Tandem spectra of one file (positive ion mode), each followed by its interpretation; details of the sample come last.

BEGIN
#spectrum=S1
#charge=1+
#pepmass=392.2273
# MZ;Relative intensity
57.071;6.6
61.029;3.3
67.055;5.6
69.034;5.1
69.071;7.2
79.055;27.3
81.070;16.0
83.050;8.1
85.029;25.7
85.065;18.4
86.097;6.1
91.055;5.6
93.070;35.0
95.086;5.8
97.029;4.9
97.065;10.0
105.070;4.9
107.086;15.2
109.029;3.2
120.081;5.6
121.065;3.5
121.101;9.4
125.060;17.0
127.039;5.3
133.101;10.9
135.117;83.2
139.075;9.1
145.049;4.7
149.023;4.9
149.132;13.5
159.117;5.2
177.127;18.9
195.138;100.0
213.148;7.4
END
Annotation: Ion formula C18H34NO8+; adduct and structure open. Likely class: Fatty Acyls. CE 27.5.
Fragment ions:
213.148 = C12H21O3+
195.138 = C12H19O2+
177.127 = C12H17O+
159.117 = C12H15+
149.132 = C11H17+
149.023 = C8H5O3+
145.049 = C6H9O4+
139.075 = C8H11O2+
135.117 = C10H15+
133.101 = C10H13+
127.039 = C6H7O3+
125.060 = C7H9O2+
121.101 = C9H13+
107.086 = C8H11+
105.070 = C8H9+
97.065 = C6H9O+
97.029 = C5H5O2+
95.086 = C7H11+
93.070 = C7H9+
91.055 = C7H7+
85.065 = C5H9O+
85.029 = C4H5O2+
83.050 = C5H7O+
81.070 = C6H9+
79.055 = C6H7+
69.071 = C5H9+
69.034 = C4H5O+
67.055 = C5H7+
57.071 = C4H9+

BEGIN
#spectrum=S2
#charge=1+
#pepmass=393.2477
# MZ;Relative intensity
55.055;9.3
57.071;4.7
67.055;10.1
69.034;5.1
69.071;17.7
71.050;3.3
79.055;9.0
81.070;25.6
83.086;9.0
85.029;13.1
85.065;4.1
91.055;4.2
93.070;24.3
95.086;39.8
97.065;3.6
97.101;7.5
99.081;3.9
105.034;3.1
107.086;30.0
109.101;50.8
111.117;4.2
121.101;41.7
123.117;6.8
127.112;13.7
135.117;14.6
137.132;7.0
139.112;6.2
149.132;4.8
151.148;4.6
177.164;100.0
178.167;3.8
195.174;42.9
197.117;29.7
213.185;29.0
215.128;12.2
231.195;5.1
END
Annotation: Likely formula C19H36O8 ([M+H]+, ion C19H37O8+). Likely class: Prenol lipids. CE 27.5.
Fragment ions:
231.195 = C13H27O3+
215.128 = C11H19O4+
213.185 = C13H25O2+
197.117 = C11H17O3+
195.174 = C13H23O+
177.164 = C13H21+
151.148 = C11H19+
149.132 = C11H17+
139.112 = C9H15O+
137.132 = C10H17+
135.117 = C10H15+
127.112 = C8H15O+
123.117 = C9H15+
121.101 = C9H13+
111.117 = C8H15+
109.101 = C8H13+
107.086 = C8H11+
97.101 = C7H13+
95.086 = C7H11+
93.070 = C7H9+
91.055 = C7H7+
85.065 = C5H9O+
85.029 = C4H5O2+
83.086 = C6H11+
81.070 = C6H9+
79.055 = C6H7+
69.071 = C5H9+
69.034 = C4H5O+
67.055 = C5H7+
57.071 = C4H9+
55.055 = C4H7+

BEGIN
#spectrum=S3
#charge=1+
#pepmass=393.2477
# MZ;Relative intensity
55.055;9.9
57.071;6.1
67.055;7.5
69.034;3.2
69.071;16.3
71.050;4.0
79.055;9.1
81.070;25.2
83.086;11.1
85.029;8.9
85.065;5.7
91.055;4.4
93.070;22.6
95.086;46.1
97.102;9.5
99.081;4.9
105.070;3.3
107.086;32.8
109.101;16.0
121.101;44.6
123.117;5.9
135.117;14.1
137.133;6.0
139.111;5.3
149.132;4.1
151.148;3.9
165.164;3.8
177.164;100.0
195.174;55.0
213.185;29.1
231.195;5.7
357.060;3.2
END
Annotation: Likely formula C19H36O8 ([M+H]+, ion C19H37O8+). Likely class: Prenol lipids. CE 27.5.
Fragment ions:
231.195 = C13H27O3+
213.185 = C13H25O2+
195.174 = C13H23O+
177.164 = C13H21+
149.132 = C11H17+
139.111 = C9H15O+
137.133 = C10H17+
135.117 = C10H15+
123.117 = C9H15+
121.101 = C9H13+
109.101 = C8H13+
107.086 = C8H11+
99.081 = C6H11O+
97.102 = C7H13+
95.086 = C7H11+
93.070 = C7H9+
91.055 = C7H7+
85.065 = C5H9O+
85.029 = C4H5O2+
83.086 = C6H11+
81.070 = C6H9+
79.055 = C6H7+
71.050 = C4H7O+
69.071 = C5H9+
67.055 = C5H7+
57.071 = C4H9+
55.055 = C4H7+

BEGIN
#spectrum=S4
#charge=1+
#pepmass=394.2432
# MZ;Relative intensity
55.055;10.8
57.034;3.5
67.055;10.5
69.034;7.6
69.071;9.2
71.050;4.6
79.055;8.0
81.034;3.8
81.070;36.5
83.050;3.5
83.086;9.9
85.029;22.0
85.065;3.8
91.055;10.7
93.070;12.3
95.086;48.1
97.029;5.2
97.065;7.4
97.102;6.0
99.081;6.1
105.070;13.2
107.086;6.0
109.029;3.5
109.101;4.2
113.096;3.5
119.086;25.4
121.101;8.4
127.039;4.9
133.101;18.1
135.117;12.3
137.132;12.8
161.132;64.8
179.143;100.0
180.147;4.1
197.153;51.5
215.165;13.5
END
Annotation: Likely formula C18H32O8 ([M+NH4]+, ion C18H36NO8+). CE 27.5.
Fragment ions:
215.165 = C12H23O3+
197.153 = C12H21O2+
179.143 = C12H19O+
161.132 = C12H17+
137.132 = C10H17+
135.117 = C10H15+
133.101 = C10H13+
127.039 = C6H7O3+
121.101 = C9H13+
119.086 = C9H11+
109.101 = C8H13+
107.086 = C8H11+
105.070 = C8H9+
99.081 = C6H11O+
97.102 = C7H13+
97.065 = C6H9O+
97.029 = C5H5O2+
95.086 = C7H11+
93.070 = C7H9+
91.055 = C7H7+
85.029 = C4H5O2+
83.086 = C6H11+
81.070 = C6H9+
79.055 = C6H7+
71.050 = C4H7O+
69.071 = C5H9+
69.034 = C4H5O+
67.055 = C5H7+
55.055 = C4H7+

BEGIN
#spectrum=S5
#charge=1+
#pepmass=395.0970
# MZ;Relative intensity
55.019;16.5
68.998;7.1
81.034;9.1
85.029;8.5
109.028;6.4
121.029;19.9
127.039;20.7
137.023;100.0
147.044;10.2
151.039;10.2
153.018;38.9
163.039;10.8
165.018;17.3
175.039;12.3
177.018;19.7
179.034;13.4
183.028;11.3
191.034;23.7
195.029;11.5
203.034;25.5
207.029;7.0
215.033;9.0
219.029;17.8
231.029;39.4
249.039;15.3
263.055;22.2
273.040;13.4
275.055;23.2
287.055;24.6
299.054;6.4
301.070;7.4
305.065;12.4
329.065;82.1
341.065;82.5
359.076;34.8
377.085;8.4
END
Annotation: Likely formula C18H18O10 ([M+H]+, ion C18H19O10+). CE 27.5.
Fragment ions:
359.076 = C18H15O8+ (2 H2O lost)
341.065 = C18H13O7+ (3 H2O lost)
329.065 = C17H13O7+ (CH6O3 lost)
305.065 = C15H13O7+ (C3H6O3 lost)
301.070 = C16H13O6+ (C2H6O4 lost)
287.055 = C15H11O6+
275.055 = C14H11O6+
273.040 = C14H9O6+
263.055 = C13H11O6+
249.039 = C12H9O6+
231.029 = C12H7O5+
219.029 = C11H7O5+
215.033 = C12H7O4+
207.029 = C10H7O5+
203.034 = C11H7O4+
195.029 = C9H7O5+
191.034 = C10H7O4+
183.028 = C8H7O5+
179.034 = C9H7O4+
177.018 = C9H5O4+
175.039 = C10H7O3+
165.018 = C8H5O4+
163.039 = C9H7O3+
153.018 = C7H5O4+
151.039 = C8H7O3+
147.044 = C9H7O2+
137.023 = C7H5O3+
127.039 = C6H7O3+
121.029 = C7H5O2+
109.028 = C6H5O2+
85.029 = C4H5O2+
81.034 = C5H5O+
68.998 = C3HO2+
55.019 = C3H3O+
Chance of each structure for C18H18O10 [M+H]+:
O=C(c1cc(O)cc(O)c1)c1c(O)cc(O)c(C2OCC(O)C(O)C2O)c1O (in silico) (0.13)
other (0.87)

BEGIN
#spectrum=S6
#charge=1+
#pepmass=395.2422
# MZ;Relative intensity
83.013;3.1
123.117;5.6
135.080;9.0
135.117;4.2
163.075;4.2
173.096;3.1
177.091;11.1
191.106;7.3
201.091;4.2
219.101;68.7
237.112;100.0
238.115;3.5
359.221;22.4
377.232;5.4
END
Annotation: Ion formula C22H35O6+; adduct and structure open. CE 27.5.
Fragment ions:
377.232 = C22H33O5+ (H2O lost)
359.221 = C22H31O4+ (2 H2O lost)
237.112 = C13H17O4+
219.101 = C13H15O3+
201.091 = C13H13O2+
191.106 = C12H15O2+
177.091 = C11H13O2+
163.075 = C10H11O2+
135.117 = C10H15+
135.080 = C9H11O+
123.117 = C9H15+

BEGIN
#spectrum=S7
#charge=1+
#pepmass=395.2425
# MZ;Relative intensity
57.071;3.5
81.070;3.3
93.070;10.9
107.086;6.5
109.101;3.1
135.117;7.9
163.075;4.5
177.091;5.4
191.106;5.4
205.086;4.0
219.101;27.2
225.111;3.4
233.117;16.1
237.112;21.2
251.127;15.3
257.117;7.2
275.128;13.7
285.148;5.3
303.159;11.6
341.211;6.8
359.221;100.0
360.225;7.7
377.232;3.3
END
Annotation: Ion formula C22H35O6+; adduct and structure open. CE 27.5.
Fragment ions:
359.221 = C22H31O4+ (2 H2O lost)
341.211 = C22H29O3+ (3 H2O lost)
251.127 = C14H19O4+
237.112 = C13H17O4+
233.117 = C14H17O3+
219.101 = C13H15O3+
205.086 = C12H13O3+
191.106 = C12H15O2+
177.091 = C11H13O2+
163.075 = C10H11O2+
135.117 = C10H15+
107.086 = C8H11+
93.070 = C7H9+

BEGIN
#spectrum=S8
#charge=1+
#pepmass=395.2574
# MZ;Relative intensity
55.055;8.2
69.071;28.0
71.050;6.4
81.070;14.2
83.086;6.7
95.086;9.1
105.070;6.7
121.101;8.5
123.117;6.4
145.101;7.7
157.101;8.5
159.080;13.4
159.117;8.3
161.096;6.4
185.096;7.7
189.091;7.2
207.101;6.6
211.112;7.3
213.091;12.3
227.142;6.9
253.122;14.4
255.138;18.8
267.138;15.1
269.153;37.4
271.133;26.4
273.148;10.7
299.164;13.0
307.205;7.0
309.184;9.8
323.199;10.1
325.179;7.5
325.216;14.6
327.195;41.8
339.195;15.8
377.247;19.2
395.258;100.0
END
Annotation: Tentative composition C26H35O3+. CE 27.5.
Fragment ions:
395.258 = C26H35O3+ (precursor)
377.247 = C26H33O2+ (H2O lost)
339.195 = C22H27O3+ (C4H8 lost)
327.195 = C21H27O3+ (C5H8 lost)
325.216 = C22H29O2+ (C4H6O lost)
309.184 = C21H25O2+ (C5H10O lost)
307.205 = C22H27O+ (C4H8O2 lost)
299.164 = C19H23O3+ (C7H12 lost)
273.148 = C17H21O3+
271.133 = C17H19O3+
269.153 = C18H21O2+
267.138 = C18H19O2+
255.138 = C17H19O2+
253.122 = C17H17O2+
213.091 = C14H13O2+
211.112 = C15H15O+
207.101 = C12H15O3+
189.091 = C12H13O2+
185.096 = C13H13O+
161.096 = C11H13O+
159.117 = C12H15+
159.080 = C11H11O+
157.101 = C12H13+
145.101 = C11H13+
123.117 = C9H15+
121.101 = C9H13+
105.070 = C8H9+
95.086 = C7H11+
83.086 = C6H11+
81.070 = C6H9+
71.050 = C4H7O+
69.071 = C5H9+
55.055 = C4H7+

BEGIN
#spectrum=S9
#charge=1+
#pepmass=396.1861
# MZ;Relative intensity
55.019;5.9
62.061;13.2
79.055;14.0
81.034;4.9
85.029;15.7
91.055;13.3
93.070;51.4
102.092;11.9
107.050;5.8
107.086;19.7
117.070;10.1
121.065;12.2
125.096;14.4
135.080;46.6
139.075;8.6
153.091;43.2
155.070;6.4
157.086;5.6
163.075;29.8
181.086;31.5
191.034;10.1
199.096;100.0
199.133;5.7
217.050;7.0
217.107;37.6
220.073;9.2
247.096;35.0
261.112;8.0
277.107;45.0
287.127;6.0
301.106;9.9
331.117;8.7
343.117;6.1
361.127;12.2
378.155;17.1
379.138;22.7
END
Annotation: Likely formula C16H26O10 ([M+NH4]+, ion C16H30NO10+). CE 27.5.
Fragment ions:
277.107 = C15H17O5+
261.112 = C15H17O4+
247.096 = C14H15O4+
217.107 = C10H17O5+
217.050 = C12H9O4+
199.133 = C11H19O3+
199.096 = C10H15O4+
191.034 = C10H7O4+
181.086 = C10H13O3+
163.075 = C10H11O2+
157.086 = C8H13O3+
155.070 = C8H11O3+
153.091 = C9H13O2+
139.075 = C8H11O2+
135.080 = C9H11O+
125.096 = C8H13O+
121.065 = C8H9O+
117.070 = C9H9+
107.086 = C8H11+
107.050 = C7H7O+
93.070 = C7H9+
91.055 = C7H7+
85.029 = C4H5O2+
81.034 = C5H5O+
79.055 = C6H7+
55.019 = C3H3O+

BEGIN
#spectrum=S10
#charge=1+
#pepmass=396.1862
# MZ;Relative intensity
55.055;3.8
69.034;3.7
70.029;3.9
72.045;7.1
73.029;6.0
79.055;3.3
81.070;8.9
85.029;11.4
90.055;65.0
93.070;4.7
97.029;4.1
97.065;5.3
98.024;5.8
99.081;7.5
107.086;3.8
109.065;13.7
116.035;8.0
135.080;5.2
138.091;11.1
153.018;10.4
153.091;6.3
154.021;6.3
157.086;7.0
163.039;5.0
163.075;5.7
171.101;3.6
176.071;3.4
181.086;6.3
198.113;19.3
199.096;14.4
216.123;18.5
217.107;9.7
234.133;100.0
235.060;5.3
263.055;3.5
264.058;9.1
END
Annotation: Likely formula C16H29NO10 ([M+H]+, ion C16H30NO10+). Likely class: Fatty Acyls. CE 27.5.
Fragment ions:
234.133 = C10H20NO5+
217.107 = C10H17O5+
216.123 = C10H18NO4+
199.096 = C10H15O4+
198.113 = C10H16NO3+
181.086 = C10H13O3+
163.075 = C10H11O2+
163.039 = C9H7O3+
157.086 = C8H13O3+
153.091 = C9H13O2+
153.018 = C7H5O4+
138.091 = C8H12NO+
135.080 = C9H11O+
116.035 = C4H6NO3+
109.065 = C7H9O+
99.081 = C6H11O+
98.024 = C4H4NO2+
97.065 = C6H9O+
97.029 = C5H5O2+
93.070 = C7H9+
90.055 = C3H8NO2+
85.029 = C4H5O2+
81.070 = C6H9+
73.029 = C3H5O2+
72.045 = C3H6NO+

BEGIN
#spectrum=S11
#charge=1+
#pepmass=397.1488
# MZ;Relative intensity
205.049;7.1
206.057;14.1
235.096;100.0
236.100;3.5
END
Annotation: Likely formula C19H24O9 ([M+H]+, ion C19H25O9+). CE 27.5.
Fragment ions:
235.096 = C13H15O4+
206.057 = C11H10O4+•
205.049 = C11H9O4+

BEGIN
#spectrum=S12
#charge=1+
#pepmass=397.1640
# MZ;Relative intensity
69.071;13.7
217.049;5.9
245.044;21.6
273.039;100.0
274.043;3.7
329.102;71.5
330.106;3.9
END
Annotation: Ion formula C23H25O6+; adduct and structure open. Likely class: Benzopyrans. CE 27.5.
Fragment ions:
329.102 = C18H17O6+ (C5H8 lost)
273.039 = C14H9O6+
245.044 = C13H9O5+
217.049 = C12H9O4+
69.071 = C5H9+

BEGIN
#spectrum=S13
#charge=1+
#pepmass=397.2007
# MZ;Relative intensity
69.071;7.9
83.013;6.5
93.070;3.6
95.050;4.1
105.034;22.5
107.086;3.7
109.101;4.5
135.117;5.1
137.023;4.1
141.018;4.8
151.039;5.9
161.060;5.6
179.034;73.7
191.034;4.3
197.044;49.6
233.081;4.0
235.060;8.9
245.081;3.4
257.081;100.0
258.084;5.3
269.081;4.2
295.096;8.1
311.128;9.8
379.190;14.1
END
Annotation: Ion formula C24H29O5+; adduct and structure open. Likely class: Benzene and substituted derivatives. CE 27.5.
Fragment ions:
379.190 = C24H27O4+ (H2O lost)
311.128 = C19H19O4+ (C5H10O lost)
295.096 = C18H15O4+
269.081 = C16H13O4+
257.081 = C15H13O4+
235.060 = C12H11O5+
233.081 = C13H13O4+
197.044 = C9H9O5+
191.034 = C10H7O4+
179.034 = C9H7O4+
161.060 = C10H9O2+
151.039 = C8H7O3+
141.018 = C6H5O4+
137.023 = C7H5O3+
135.117 = C10H15+
109.101 = C8H13+
105.034 = C7H5O+
95.050 = C6H7O+
83.013 = C4H3O2+
69.071 = C5H9+

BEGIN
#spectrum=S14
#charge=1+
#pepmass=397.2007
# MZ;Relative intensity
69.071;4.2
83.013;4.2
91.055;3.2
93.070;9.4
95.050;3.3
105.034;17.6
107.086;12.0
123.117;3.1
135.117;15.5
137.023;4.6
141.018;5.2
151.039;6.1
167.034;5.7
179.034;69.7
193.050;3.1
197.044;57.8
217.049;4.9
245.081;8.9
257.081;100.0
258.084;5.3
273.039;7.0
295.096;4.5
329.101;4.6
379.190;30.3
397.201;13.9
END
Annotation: Ion formula C24H29O5+; adduct and structure open. Likely class: Benzene and substituted derivatives. CE 27.5.
Fragment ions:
397.201 = C24H29O5+ (precursor)
379.190 = C24H27O4+ (H2O lost)
295.096 = C18H15O4+
257.081 = C15H13O4+
245.081 = C14H13O4+
217.049 = C12H9O4+
197.044 = C9H9O5+
179.034 = C9H7O4+
167.034 = C8H7O4+
151.039 = C8H7O3+
141.018 = C6H5O4+
137.023 = C7H5O3+
135.117 = C10H15+
107.086 = C8H11+
105.034 = C7H5O+
93.070 = C7H9+
83.013 = C4H3O2+
69.071 = C5H9+

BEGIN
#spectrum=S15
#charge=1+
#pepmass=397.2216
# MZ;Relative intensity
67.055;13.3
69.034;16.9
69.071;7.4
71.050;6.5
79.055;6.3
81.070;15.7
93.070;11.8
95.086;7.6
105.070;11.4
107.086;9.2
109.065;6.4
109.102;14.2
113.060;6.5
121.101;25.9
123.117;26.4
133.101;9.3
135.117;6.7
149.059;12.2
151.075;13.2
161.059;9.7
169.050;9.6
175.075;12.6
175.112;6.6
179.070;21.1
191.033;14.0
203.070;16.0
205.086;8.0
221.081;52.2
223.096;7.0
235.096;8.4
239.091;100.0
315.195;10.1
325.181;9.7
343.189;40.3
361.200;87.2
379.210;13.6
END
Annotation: Likely formula C21H32O7 ([M+H]+, ion C21H33O7+). CE 27.5.
Fragment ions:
361.200 = C21H29O5+ (2 H2O lost)
325.181 = C21H25O3+ (H8O4 lost)
315.195 = C20H27O3+ (CH6O4 lost)
239.091 = C12H15O5+
235.096 = C13H15O4+
223.096 = C12H15O4+
221.081 = C12H13O4+
205.086 = C12H13O3+
203.070 = C12H11O3+
191.033 = C10H7O4+
179.070 = C10H11O3+
175.112 = C12H15O+
175.075 = C11H11O2+
169.050 = C8H9O4+
161.059 = C10H9O2+
151.075 = C9H11O2+
149.059 = C9H9O2+
135.117 = C10H15+
133.101 = C10H13+
123.117 = C9H15+
121.101 = C9H13+
113.060 = C6H9O2+
109.102 = C8H13+
109.065 = C7H9O+
107.086 = C8H11+
105.070 = C8H9+
95.086 = C7H11+
93.070 = C7H9+
81.070 = C6H9+
79.055 = C6H7+
71.050 = C4H7O+
69.071 = C5H9+
69.034 = C4H5O+
67.055 = C5H7+

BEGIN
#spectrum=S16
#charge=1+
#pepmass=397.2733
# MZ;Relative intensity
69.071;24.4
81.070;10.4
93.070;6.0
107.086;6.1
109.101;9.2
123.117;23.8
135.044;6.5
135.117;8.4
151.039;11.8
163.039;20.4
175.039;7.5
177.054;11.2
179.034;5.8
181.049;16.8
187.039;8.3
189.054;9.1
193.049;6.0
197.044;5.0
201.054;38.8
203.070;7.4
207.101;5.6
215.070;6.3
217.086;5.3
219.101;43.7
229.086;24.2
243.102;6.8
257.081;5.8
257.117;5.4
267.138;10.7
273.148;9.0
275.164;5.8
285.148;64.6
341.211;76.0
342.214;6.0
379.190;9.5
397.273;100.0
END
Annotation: Tentative composition C26H37O3+. CE 27.5.
Fragment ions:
397.273 = C26H37O3+ (precursor)
341.211 = C22H29O3+ (C4H8 lost)
285.148 = C18H21O3+
275.164 = C17H23O3+
273.148 = C17H21O3+
267.138 = C18H19O2+
257.117 = C16H17O3+
243.102 = C15H15O3+
229.086 = C14H13O3+
219.101 = C13H15O3+
217.086 = C13H13O3+
215.070 = C13H11O3+
207.101 = C12H15O3+
203.070 = C12H11O3+
201.054 = C12H9O3+
189.054 = C11H9O3+
187.039 = C11H7O3+
177.054 = C10H9O3+
175.039 = C10H7O3+
163.039 = C9H7O3+
151.039 = C8H7O3+
135.117 = C10H15+
135.044 = C8H7O2+
123.117 = C9H15+
109.101 = C8H13+
107.086 = C8H11+
93.070 = C7H9+
81.070 = C6H9+
69.071 = C5H9+

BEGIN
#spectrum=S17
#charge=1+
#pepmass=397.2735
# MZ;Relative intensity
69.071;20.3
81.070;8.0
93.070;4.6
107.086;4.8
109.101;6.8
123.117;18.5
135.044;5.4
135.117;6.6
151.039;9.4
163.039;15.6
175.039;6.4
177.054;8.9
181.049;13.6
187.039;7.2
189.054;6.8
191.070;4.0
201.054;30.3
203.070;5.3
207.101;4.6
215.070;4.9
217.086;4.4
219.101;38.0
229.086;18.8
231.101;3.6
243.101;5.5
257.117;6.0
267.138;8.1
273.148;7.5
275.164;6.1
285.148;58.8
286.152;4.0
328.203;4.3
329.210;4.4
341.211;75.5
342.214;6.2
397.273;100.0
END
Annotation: Tentative composition C26H37O3+. CE 27.5.
Fragment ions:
397.273 = C26H37O3+ (precursor)
341.211 = C22H29O3+ (C4H8 lost)
329.210 = C21H29O3+ (C5H8 lost)
285.148 = C18H21O3+
275.164 = C17H23O3+
273.148 = C17H21O3+
267.138 = C18H19O2+
257.117 = C16H17O3+
243.101 = C15H15O3+
231.101 = C14H15O3+
229.086 = C14H13O3+
219.101 = C13H15O3+
217.086 = C13H13O3+
215.070 = C13H11O3+
207.101 = C12H15O3+
203.070 = C12H11O3+
201.054 = C12H9O3+
191.070 = C11H11O3+
189.054 = C11H9O3+
187.039 = C11H7O3+
177.054 = C10H9O3+
175.039 = C10H7O3+
163.039 = C9H7O3+
151.039 = C8H7O3+
135.117 = C10H15+
135.044 = C8H7O2+
123.117 = C9H15+
109.101 = C8H13+
107.086 = C8H11+
93.070 = C7H9+
81.070 = C6H9+
69.071 = C5H9+

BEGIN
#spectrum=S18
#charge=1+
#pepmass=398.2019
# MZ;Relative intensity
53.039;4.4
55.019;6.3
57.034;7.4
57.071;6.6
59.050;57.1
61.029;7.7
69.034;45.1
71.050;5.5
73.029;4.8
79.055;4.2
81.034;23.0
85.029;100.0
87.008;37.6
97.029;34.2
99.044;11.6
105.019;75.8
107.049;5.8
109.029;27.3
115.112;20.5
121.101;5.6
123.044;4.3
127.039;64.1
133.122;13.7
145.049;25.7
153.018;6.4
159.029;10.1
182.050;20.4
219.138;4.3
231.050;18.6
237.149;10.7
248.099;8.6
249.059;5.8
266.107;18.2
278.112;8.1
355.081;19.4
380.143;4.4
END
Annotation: Likely formula C16H28O10 ([M+NH4]+, ion C16H32NO10+). Likely class: Fatty Acyls. CE 27.5.
Fragment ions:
237.149 = C14H21O3+
219.138 = C14H19O2+
159.029 = C6H7O5+
153.018 = C7H5O4+
145.049 = C6H9O4+
133.122 = C7H17O2+
127.039 = C6H7O3+
123.044 = C7H7O2+
121.101 = C9H13+
115.112 = C7H15O+
109.029 = C6H5O2+
107.049 = C7H7O+
105.019 = C3H5O4+
99.044 = C5H7O2+
97.029 = C5H5O2+
87.008 = C3H3O3+
85.029 = C4H5O2+
81.034 = C5H5O+
79.055 = C6H7+
73.029 = C3H5O2+
71.050 = C4H7O+
69.034 = C4H5O+
61.029 = C2H5O2+
59.050 = C3H7O+
57.071 = C4H9+
57.034 = C3H5O+
55.019 = C3H3O+
53.039 = C4H5+

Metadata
Study organism: Hypericum longistylum
Instrument: Q Exactive
Title: Reference metabolome of Hypericum longistylum, several tissues, redundant spectra removed
